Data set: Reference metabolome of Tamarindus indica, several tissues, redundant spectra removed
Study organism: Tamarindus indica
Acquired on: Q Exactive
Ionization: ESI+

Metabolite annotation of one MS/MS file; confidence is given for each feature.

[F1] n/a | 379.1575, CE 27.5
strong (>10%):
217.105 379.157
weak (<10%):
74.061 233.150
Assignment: C14H28NaO10+; most likely C14H28O10 as [M+Na]+. No structure assigned. Estimated probability 0.99.
Ranked candidates for C14H28O10 [M+Na]+: 0.24 OCCOCCOCCOCCOC1OC(CO)C(O)C(O)C1O; 0.76 something else
Peak assignments: m/z 379.157 precursor; m/z 217.105 C8H18NaO5+

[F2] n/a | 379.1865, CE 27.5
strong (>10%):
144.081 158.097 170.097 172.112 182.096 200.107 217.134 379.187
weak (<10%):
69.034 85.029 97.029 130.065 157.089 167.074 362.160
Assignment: C19H27N2O6+; most likely C19H26N2O6 as [M+H]+. No structure assigned. Estimated probability 0.80.
Peak assignments: m/z 379.187 precursor; m/z 362.160 C19H24NO6+ (loss of NH3); m/z 217.134 C13H17N2O+; m/z 200.107 C13H14NO+; m/z 182.096 C13H12N+; m/z 172.112 C12H14N+; m/z 170.097 C12H12N+; m/z 158.097 C11H12N+; m/z 144.081 C10H10N+; m/z 130.065 C9H8N+; m/z 85.029 C4H5O2+

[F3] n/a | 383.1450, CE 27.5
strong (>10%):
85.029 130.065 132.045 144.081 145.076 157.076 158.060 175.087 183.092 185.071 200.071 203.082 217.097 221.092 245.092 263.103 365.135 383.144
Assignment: C17H23N2O8+; most likely C17H22N2O8 as [M+H]+. No structure assigned. Estimated probability 0.93.
Peak assignments: m/z 383.144 precursor; m/z 365.135 C17H21N2O7+ (loss of H2O); m/z 263.103 C13H15N2O4+; m/z 245.092 C13H13N2O3+; m/z 221.092 C11H13N2O3+; m/z 217.097 C12H13N2O2+; m/z 203.082 C11H11N2O2+; m/z 200.071 C12H10NO2+; m/z 185.071 C11H9N2O+; m/z 183.092 C12H11N2+; m/z 175.087 C10H11N2O+; m/z 158.060 C10H8NO+; m/z 157.076 C10H9N2+; m/z 145.076 C9H9N2+; m/z 144.081 C10H10N+; m/z 132.045 C8H6NO+; m/z 130.065 C9H8N+; m/z 85.029 C4H5O2+

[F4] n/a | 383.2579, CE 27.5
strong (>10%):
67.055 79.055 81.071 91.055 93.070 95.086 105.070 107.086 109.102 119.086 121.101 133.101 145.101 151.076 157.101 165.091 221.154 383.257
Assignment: C25H35O3+; most likely C25H34O3 as [M+H]+. No structure assigned. Class: Prenol lipids. Estimated probability 0.74.
Ranked candidates for C25H34O3 [M+H]+: 0.25 5,6-epoxy-3-hydroxy-5,6-dihydro-12'-apo-beta-caroten-12'-al, CC(C=O)=CC=CC=C(C)C=CC=C(C)C=CC12OC1(C)CC(O)CC2(C)C; 0.04 CC(C=O)=CC=CC=C(C)C=CC=C(C)C=C=C1C(C)(C)CC(O)CC1(C)O; 0.03 CC(C=CC=C(C)C=CC1=C(C)C(=O)C(O)CC1(C)C)=CC=CC=C(C)CO (in silico); 0.68 something else
Peak assignments: m/z 383.257 precursor; m/z 221.154 C14H21O2+; m/z 165.091 C10H13O2+; m/z 157.101 C12H13+; m/z 151.076 C9H11O2+; m/z 145.101 C11H13+; m/z 133.101 C10H13+; m/z 121.101 C9H13+; m/z 119.086 C9H11+; m/z 109.102 C8H13+; m/z 107.086 C8H11+; m/z 105.070 C8H9+; m/z 95.086 C7H11+; m/z 93.070 C7H9+; m/z 91.055 C7H7+; m/z 81.071 C6H9+; m/z 79.055 C6H7+; m/z 67.055 C5H7+

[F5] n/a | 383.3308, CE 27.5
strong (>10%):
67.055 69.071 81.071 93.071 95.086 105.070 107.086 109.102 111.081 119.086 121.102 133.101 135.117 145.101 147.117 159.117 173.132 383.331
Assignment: The ion is C27H43O+. Estimated probability 1.00.
Peak assignments: m/z 383.331 precursor; m/z 173.132 C13H17+; m/z 159.117 C12H15+; m/z 147.117 C11H15+; m/z 145.101 C11H13+; m/z 135.117 C10H15+; m/z 133.101 C10H13+; m/z 121.102 C9H13+; m/z 119.086 C9H11+; m/z 111.081 C7H11O+; m/z 109.102 C8H13+; m/z 107.086 C8H11+; m/z 105.070 C8H9+; m/z 95.086 C7H11+; m/z 93.071 C7H9+; m/z 81.071 C6H9+; m/z 69.071 C5H9+; m/z 67.055 C5H7+

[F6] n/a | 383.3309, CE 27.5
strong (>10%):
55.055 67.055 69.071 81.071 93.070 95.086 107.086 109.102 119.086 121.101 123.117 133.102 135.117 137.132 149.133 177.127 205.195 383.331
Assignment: The ion is C27H43O+. Estimated probability 1.00.
Peak assignments: m/z 383.331 precursor; m/z 205.195 C15H25+; m/z 177.127 C12H17O+; m/z 149.133 C11H17+; m/z 137.132 C10H17+; m/z 135.117 C10H15+; m/z 133.102 C10H13+; m/z 123.117 C9H15+; m/z 121.101 C9H13+; m/z 119.086 C9H11+; m/z 109.102 C8H13+; m/z 107.086 C8H11+; m/z 95.086 C7H11+; m/z 93.070 C7H9+; m/z 81.071 C6H9+; m/z 69.071 C5H9+; m/z 67.055 C5H7+; m/z 55.055 C4H7+

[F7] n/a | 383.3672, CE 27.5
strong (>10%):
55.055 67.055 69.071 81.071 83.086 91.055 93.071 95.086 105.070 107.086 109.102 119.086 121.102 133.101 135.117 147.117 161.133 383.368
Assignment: The ion is C28H47+. Class: Steroids and steroid derivatives. Estimated probability 1.00.
Ranked candidates: 0.26 Campesterol, CC(C)C(C)CCC(C)C1CCC2C3CC=C4CC(O)CCC4(C)C3CCC12C as [M+H-H2O]+; 0.04 6alpha-hydroxycampestanol, CC(C)C(C)CCC(C)C1CCC2C3CC(O)C4CC(O)CCC4(C)C3CCC12C as [M+H-2H2O]+; 0.70 something else
Peak assignments: m/z 383.368 precursor; m/z 161.133 C12H17+; m/z 147.117 C11H15+; m/z 135.117 C10H15+; m/z 133.101 C10H13+; m/z 121.102 C9H13+; m/z 119.086 C9H11+; m/z 109.102 C8H13+; m/z 107.086 C8H11+; m/z 105.070 C8H9+; m/z 95.086 C7H11+; m/z 93.071 C7H9+; m/z 91.055 C7H7+; m/z 83.086 C6H11+; m/z 81.071 C6H9+; m/z 69.071 C5H9+; m/z 67.055 C5H7+; m/z 55.055 C4H7+

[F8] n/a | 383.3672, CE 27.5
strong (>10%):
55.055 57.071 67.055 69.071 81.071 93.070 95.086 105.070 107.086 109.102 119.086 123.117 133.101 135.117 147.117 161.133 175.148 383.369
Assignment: The ion is C28H47+. Class: Steroids and steroid derivatives. Estimated probability 1.00.
Ranked candidates: 0.26 Campesterol, CC(C)C(C)CCC(C)C1CCC2C3CC=C4CC(O)CCC4(C)C3CCC12C as [M+H-H2O]+; 0.04 6alpha-hydroxycampestanol, CC(C)C(C)CCC(C)C1CCC2C3CC(O)C4CC(O)CCC4(C)C3CCC12C as [M+H-2H2O]+; 0.70 something else
Peak assignments: m/z 383.369 precursor; m/z 175.148 C13H19+; m/z 161.133 C12H17+; m/z 147.117 C11H15+; m/z 135.117 C10H15+; m/z 133.101 C10H13+; m/z 123.117 C9H15+; m/z 119.086 C9H11+; m/z 109.102 C8H13+; m/z 107.086 C8H11+; m/z 105.070 C8H9+; m/z 95.086 C7H11+; m/z 93.070 C7H9+; m/z 81.071 C6H9+; m/z 69.071 C5H9+; m/z 67.055 C5H7+; m/z 57.071 C4H9+; m/z 55.055 C4H7+

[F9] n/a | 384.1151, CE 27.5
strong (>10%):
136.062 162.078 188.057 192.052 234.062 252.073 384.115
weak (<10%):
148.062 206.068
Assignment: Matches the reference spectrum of S-N6-succinyladenosine. Formula C14H17N5O8, ion [M+H]+, structure n1cnc2c(ncn2C2OC(CO)C(O)C2O)c1NC(CC(=O)O)C(=O)O. Class: Nucleosides, nucleotides, and analogues > Purine nucleosides.
Peak assignments: m/z 384.115 precursor; m/z 252.073 C9H10N5O4+ (*n1cnc2c(NC(CC(=O)O)C(=O)O)ncnc21); m/z 206.068 C8H8N5O2+; m/z 192.052 C7H6N5O2+; m/z 188.057 C8H6N5O+; m/z 162.078 C7H8N5+; m/z 148.062 C6H6N5+; m/z 136.062 C5H6N5+ protonated adenine

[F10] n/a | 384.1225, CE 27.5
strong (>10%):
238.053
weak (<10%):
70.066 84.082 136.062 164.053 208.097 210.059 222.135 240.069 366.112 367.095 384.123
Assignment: C16H22N3O6S+; most likely C16H21N3O6S as [M+H]+. No structure assigned. Class: Carboxylic acids and derivatives. Estimated probability 0.94.
Peak assignments: m/z 384.123 precursor; m/z 366.112 C16H20N3O5S+ (loss of H2O); m/z 240.069 C11H14NO3S+; m/z 238.053 C11H12NO3S+; m/z 210.059 C10H12NO2S+; m/z 208.097 C11H14NO3+; m/z 164.053 C9H10NS+

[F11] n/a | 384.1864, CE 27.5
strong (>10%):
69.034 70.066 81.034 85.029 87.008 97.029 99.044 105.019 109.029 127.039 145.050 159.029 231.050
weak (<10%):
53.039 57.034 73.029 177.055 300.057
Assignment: The ion is C15H30NO10+. Class: Organooxygen compounds. Estimated probability 1.00.
Peak assignments: m/z 177.055 C10H9O3+; m/z 159.029 C6H7O5+; m/z 145.050 C6H9O4+; m/z 127.039 C6H7O3+; m/z 109.029 C6H5O2+; m/z 105.019 C3H5O4+; m/z 99.044 C5H7O2+; m/z 97.029 C5H5O2+; m/z 87.008 C3H3O3+; m/z 85.029 C4H5O2+; m/z 81.034 C5H5O+; m/z 73.029 C3H5O2+; m/z 69.034 C4H5O+; m/z 57.034 C3H5O+; m/z 53.039 C4H5+

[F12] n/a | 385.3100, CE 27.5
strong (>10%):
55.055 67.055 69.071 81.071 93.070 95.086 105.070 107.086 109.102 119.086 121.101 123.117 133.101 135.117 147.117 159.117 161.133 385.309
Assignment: The ion is C26H41O2+. Class: Steroids and steroid derivatives. Estimated probability 1.00.
Peak assignments: m/z 385.309 precursor; m/z 161.133 C12H17+; m/z 159.117 C12H15+; m/z 147.117 C11H15+; m/z 135.117 C10H15+; m/z 133.101 C10H13+; m/z 123.117 C9H15+; m/z 121.101 C9H13+; m/z 119.086 C9H11+; m/z 109.102 C8H13+; m/z 107.086 C8H11+; m/z 105.070 C8H9+; m/z 95.086 C7H11+; m/z 93.070 C7H9+; m/z 81.071 C6H9+; m/z 69.071 C5H9+; m/z 67.055 C5H7+; m/z 55.055 C4H7+

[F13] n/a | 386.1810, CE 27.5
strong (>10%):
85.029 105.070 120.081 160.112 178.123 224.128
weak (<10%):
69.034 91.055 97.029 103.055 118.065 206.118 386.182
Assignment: C18H28NO8+; most likely C18H27NO8 as [M+H]+. No structure assigned. Class: Carboxylic acids and derivatives. Estimated probability 1.00.
Ranked candidates for C18H27NO8 [M+H]+: 0.21 CC(CNC(Cc1ccccc1)C(=O)O)OC1OC(CO)C(O)C(O)C1O (in silico); 0.79 something else
Peak assignments: m/z 386.182 precursor; m/z 224.128 C12H18NO3+; m/z 206.118 C12H16NO2+; m/z 178.123 C11H16NO+; m/z 160.112 C11H14N+; m/z 120.081 C8H10N+; m/z 118.065 C8H8N+; m/z 105.070 C8H9+; m/z 103.055 C8H7+; m/z 97.029 C5H5O2+; m/z 85.029 C4H5O2+; m/z 69.034 C4H5O+

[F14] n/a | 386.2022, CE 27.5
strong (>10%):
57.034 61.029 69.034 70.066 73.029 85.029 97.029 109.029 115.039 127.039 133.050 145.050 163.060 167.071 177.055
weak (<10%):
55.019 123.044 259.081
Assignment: The ion is C15H32NO10+. Estimated probability 1.00.
Peak assignments: m/z 177.055 C10H9O3+; m/z 167.071 C9H11O3+; m/z 163.060 C6H11O5+; m/z 145.050 C6H9O4+; m/z 133.050 C5H9O4+; m/z 127.039 C6H7O3+; m/z 123.044 C7H7O2+; m/z 115.039 C5H7O3+; m/z 109.029 C6H5O2+; m/z 97.029 C5H5O2+; m/z 85.029 C4H5O2+; m/z 73.029 C3H5O2+; m/z 69.034 C4H5O+; m/z 61.029 C2H5O2+; m/z 57.034 C3H5O+; m/z 55.019 C3H3O+

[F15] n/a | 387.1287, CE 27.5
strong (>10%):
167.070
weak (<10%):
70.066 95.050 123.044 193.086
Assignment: The ion is C17H23O10+. Estimated probability 0.98.
Peak assignments: m/z 167.070 C9H11O3+; m/z 123.044 C7H7O2+

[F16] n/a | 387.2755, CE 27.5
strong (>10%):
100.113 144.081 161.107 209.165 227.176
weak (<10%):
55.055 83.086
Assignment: C22H35N4O2+; most likely C22H34N4O2 as [M+H]+. No structure assigned. Class: Indoles and derivatives. Estimated probability 0.98.
Peak assignments: m/z 227.176 C12H23N2O2+; m/z 209.165 C12H21N2O+; m/z 161.107 C10H13N2+; m/z 144.081 C10H10N+; m/z 100.113 C6H14N+; m/z 83.086 C6H11+; m/z 55.055 C4H7+

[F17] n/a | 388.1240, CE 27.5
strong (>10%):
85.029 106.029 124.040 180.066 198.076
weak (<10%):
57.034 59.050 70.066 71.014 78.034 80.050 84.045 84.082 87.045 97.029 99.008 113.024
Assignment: The ion is C16H22NO10+. Estimated probability 0.96.
Peak assignments: m/z 198.076 C9H12NO4+; m/z 180.066 C9H10NO3+; m/z 124.040 C6H6NO2+; m/z 106.029 C6H4NO+; m/z 97.029 C5H5O2+; m/z 87.045 C4H7O2+; m/z 85.029 C4H5O2+; m/z 80.050 C5H6N+; m/z 78.034 C5H4N+; m/z 71.014 C3H3O2+; m/z 57.034 C3H5O+

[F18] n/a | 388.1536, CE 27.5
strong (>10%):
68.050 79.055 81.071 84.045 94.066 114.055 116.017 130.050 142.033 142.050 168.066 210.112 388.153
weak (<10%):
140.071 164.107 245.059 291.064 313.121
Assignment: C16H26N3O6S+; most likely C16H25N3O6S as [M+H]+. No structure assigned. Class: Carboxylic acids and derivatives. Estimated probability 0.93.
Peak assignments: m/z 388.153 precursor; m/z 313.121 C14H21N2O4S+ (loss of C2H5NO2); m/z 291.064 C10H15N2O6S+ (loss of C6H11N); m/z 245.059 C9H13N2O4S+; m/z 210.112 C11H16NO3+; m/z 168.066 C8H10NO3+; m/z 164.107 C10H14NO+; m/z 142.050 C6H8NO3+; m/z 142.033 C6H8NOS+; m/z 140.071 C7H10NO2+; m/z 130.050 C5H8NO3+; m/z 116.017 C4H6NOS+; m/z 114.055 C5H8NO2+; m/z 94.066 C6H8N+; m/z 84.045 C4H6NO+; m/z 81.071 C6H9+; m/z 79.055 C6H7+; m/z 68.050 C4H6N+

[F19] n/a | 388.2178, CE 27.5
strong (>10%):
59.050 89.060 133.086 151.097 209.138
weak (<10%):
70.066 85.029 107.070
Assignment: C15H34NO10+; most likely C15H30O10 as [M+NH4]+. No structure assigned. Class: Organooxygen compounds. Estimated probability 0.99.
Peak assignments: m/z 209.138 C9H21O5+; m/z 151.097 C6H15O4+; m/z 133.086 C6H13O3+; m/z 107.070 C4H11O3+; m/z 89.060 C4H9O2+; m/z 85.029 C4H5O2+; m/z 59.050 C3H7O+

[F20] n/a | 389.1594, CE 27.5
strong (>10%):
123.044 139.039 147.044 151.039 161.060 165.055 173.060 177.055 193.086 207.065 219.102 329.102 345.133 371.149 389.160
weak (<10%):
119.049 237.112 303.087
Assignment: C21H25O7+; most likely C21H24O7 as [M+H]+. No structure assigned. Estimated probability 0.74.
Peak assignments: m/z 389.160 precursor; m/z 371.149 C21H23O6+ (loss of H2O); m/z 345.133 C19H21O6+ (loss of C2H4O); m/z 329.102 C18H17O6+ (loss of C3H8O); m/z 303.087 C16H15O6+ (loss of C5H10O); m/z 237.112 C13H17O4+; m/z 219.102 C13H15O3+; m/z 207.065 C11H11O4+; m/z 193.086 C11H13O3+; m/z 177.055 C10H9O3+; m/z 173.060 C11H9O2+; m/z 165.055 C9H9O3+; m/z 161.060 C10H9O2+; m/z 151.039 C8H7O3+; m/z 147.044 C9H7O2+; m/z 139.039 C7H7O3+; m/z 123.044 C7H7O2+; m/z 119.049 C8H7O+

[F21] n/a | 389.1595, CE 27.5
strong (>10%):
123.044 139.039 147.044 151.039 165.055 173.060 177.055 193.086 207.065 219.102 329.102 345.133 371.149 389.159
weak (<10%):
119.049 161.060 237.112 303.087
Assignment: C21H25O7+; most likely C21H24O7 as [M+H]+. No structure assigned. Estimated probability 0.74.
Peak assignments: m/z 389.159 precursor; m/z 371.149 C21H23O6+ (loss of H2O); m/z 345.133 C19H21O6+ (loss of C2H4O); m/z 329.102 C18H17O6+ (loss of C3H8O); m/z 303.087 C16H15O6+ (loss of C5H10O); m/z 237.112 C13H17O4+; m/z 219.102 C13H15O3+; m/z 207.065 C11H11O4+; m/z 193.086 C11H13O3+; m/z 177.055 C10H9O3+; m/z 173.060 C11H9O2+; m/z 165.055 C9H9O3+; m/z 161.060 C10H9O2+; m/z 151.039 C8H7O3+; m/z 147.044 C9H7O2+; m/z 139.039 C7H7O3+; m/z 123.044 C7H7O2+; m/z 119.049 C8H7O+

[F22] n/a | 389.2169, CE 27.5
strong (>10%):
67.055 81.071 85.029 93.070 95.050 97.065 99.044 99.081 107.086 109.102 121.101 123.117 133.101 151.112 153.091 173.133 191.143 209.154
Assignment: C19H33O8+; most likely C19H32O8 as [M+H]+. No structure assigned. Estimated probability 0.95.
Peak assignments: m/z 209.154 C13H21O2+; m/z 191.143 C13H19O+; m/z 173.133 C13H17+; m/z 153.091 C9H13O2+; m/z 151.112 C10H15O+; m/z 133.101 C10H13+; m/z 123.117 C9H15+; m/z 121.101 C9H13+; m/z 109.102 C8H13+; m/z 107.086 C8H11+; m/z 99.081 C6H11O+; m/z 99.044 C5H7O2+; m/z 97.065 C6H9O+; m/z 95.050 C6H7O+; m/z 93.070 C7H9+; m/z 85.029 C4H5O2+; m/z 81.071 C6H9+; m/z 67.055 C5H7+

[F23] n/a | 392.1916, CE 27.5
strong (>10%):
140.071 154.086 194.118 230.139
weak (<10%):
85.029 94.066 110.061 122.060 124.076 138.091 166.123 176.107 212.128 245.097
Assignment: C17H30NO9+; most likely C17H29NO9 as [M+H]+. No structure assigned. Estimated probability 0.96.
Peak assignments: m/z 230.139 C11H20NO4+; m/z 212.128 C11H18NO3+; m/z 194.118 C11H16NO2+; m/z 166.123 C10H16NO+; m/z 154.086 C8H12NO2+; m/z 140.071 C7H10NO2+; m/z 122.060 C7H8NO+; m/z 85.029 C4H5O2+

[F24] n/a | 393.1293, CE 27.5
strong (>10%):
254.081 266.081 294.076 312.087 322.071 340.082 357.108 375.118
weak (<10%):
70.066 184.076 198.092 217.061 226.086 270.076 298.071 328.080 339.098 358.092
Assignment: Tentative composition C18H21N2O8+. Estimated probability 0.87.
Peak assignments: m/z 358.092 C18H16NO7+ (loss of H2O + NH3); m/z 357.108 C18H17N2O6+ (loss of 2 H2O); m/z 340.082 C18H14NO6+ (loss of 2 H2O + NH3); m/z 322.071 C18H12NO5+ (loss of H9NO3); m/z 312.087 C17H14NO5+ (loss of CH7NO3); m/z 298.071 C16H12NO5+ (loss of C2H9NO3); m/z 294.076 C17H12NO4+ (loss of CH9NO4); m/z 270.076 C15H12NO4+; m/z 266.081 C16H12NO3+; m/z 254.081 C15H12NO3+; m/z 226.086 C14H12NO2+; m/z 217.061 C11H9N2O3+; m/z 198.092 C13H12NO+; m/z 184.076 C12H10NO+; m/z 70.066 C4H8N+

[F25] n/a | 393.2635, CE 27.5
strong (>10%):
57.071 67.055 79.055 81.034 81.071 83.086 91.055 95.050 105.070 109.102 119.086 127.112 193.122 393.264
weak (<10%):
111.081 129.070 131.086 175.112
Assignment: The ion is C23H37O5+. Estimated probability 0.90.
Peak assignments: m/z 393.264 precursor; m/z 193.122 C12H17O2+; m/z 175.112 C12H15O+; m/z 131.086 C10H11+; m/z 129.070 C10H9+; m/z 127.112 C8H15O+; m/z 119.086 C9H11+; m/z 111.081 C7H11O+; m/z 109.102 C8H13+; m/z 105.070 C8H9+; m/z 95.050 C6H7O+; m/z 91.055 C7H7+; m/z 83.086 C6H11+; m/z 81.071 C6H9+; m/z 81.034 C5H5O+; m/z 79.055 C6H7+; m/z 67.055 C5H7+; m/z 57.071 C4H9+

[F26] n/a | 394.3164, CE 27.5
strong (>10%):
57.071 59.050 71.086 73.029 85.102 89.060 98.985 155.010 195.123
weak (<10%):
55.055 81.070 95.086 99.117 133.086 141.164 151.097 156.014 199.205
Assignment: C20H44NO6+; most likely C20H40O6 as [M+NH4]+. No structure assigned. Estimated probability 0.95.
Peak assignments: m/z 199.205 C13H27O+; m/z 195.123 C8H19O5+; m/z 151.097 C6H15O4+; m/z 141.164 C10H21+; m/z 133.086 C6H13O3+; m/z 99.117 C7H15+; m/z 95.086 C7H11+; m/z 89.060 C4H9O2+; m/z 85.102 C6H13+; m/z 81.070 C6H9+; m/z 73.029 C3H5O2+; m/z 71.086 C5H11+; m/z 59.050 C3H7O+; m/z 57.071 C4H9+; m/z 55.055 C4H7+

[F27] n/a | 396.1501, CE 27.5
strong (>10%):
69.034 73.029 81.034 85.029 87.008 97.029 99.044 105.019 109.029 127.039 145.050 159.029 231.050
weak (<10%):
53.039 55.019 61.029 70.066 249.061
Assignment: C15H26NO11+; most likely C15H22O11 as [M+NH4]+. No structure assigned. Estimated probability 0.99.
Peak assignments: m/z 249.061 C9H13O8+; m/z 231.050 C9H11O7+; m/z 159.029 C6H7O5+; m/z 145.050 C6H9O4+; m/z 127.039 C6H7O3+; m/z 109.029 C6H5O2+; m/z 105.019 C3H5O4+; m/z 99.044 C5H7O2+; m/z 97.029 C5H5O2+; m/z 87.008 C3H3O3+; m/z 85.029 C4H5O2+; m/z 81.034 C5H5O+; m/z 73.029 C3H5O2+; m/z 69.034 C4H5O+; m/z 61.029 C2H5O2+; m/z 55.019 C3H3O+; m/z 53.039 C4H5+

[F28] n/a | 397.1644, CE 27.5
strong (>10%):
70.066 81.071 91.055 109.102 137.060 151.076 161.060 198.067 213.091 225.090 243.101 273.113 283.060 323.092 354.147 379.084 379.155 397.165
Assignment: Precursor ion composition C23H25O6+; no structure assigned.
Peak assignments: m/z 397.165 precursor; m/z 379.155 C23H23O5+ (loss of H2O); m/z 354.147 C21H22O5+•; m/z 323.092 C19H15O5+ (loss of C4H10O); m/z 283.060 C16H11O5+; m/z 273.113 C16H17O4+; m/z 243.101 C15H15O3+; m/z 225.090 C15H13O2+; m/z 213.091 C14H13O2+; m/z 198.067 C13H10O2+•; m/z 161.060 C10H9O2+; m/z 151.076 C9H11O2+; m/z 137.060 C8H9O2+; m/z 109.102 C8H13+; m/z 91.055 C7H7+; m/z 81.071 C6H9+

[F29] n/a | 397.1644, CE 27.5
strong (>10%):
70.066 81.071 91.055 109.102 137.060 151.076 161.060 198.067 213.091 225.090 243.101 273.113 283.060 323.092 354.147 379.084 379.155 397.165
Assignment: Formula only (level 4): ion C23H25O6+; adduct uncertain.
Peak assignments: m/z 397.165 precursor; m/z 379.155 C23H23O5+ (loss of H2O); m/z 354.147 C21H22O5+•; m/z 323.092 C19H15O5+ (loss of C4H10O); m/z 283.060 C16H11O5+; m/z 273.113 C16H17O4+; m/z 243.101 C15H15O3+; m/z 225.090 C15H13O2+; m/z 213.091 C14H13O2+; m/z 198.067 C13H10O2+•; m/z 161.060 C10H9O2+; m/z 151.076 C9H11O2+; m/z 137.060 C8H9O2+; m/z 109.102 C8H13+; m/z 91.055 C7H7+; m/z 81.071 C6H9+
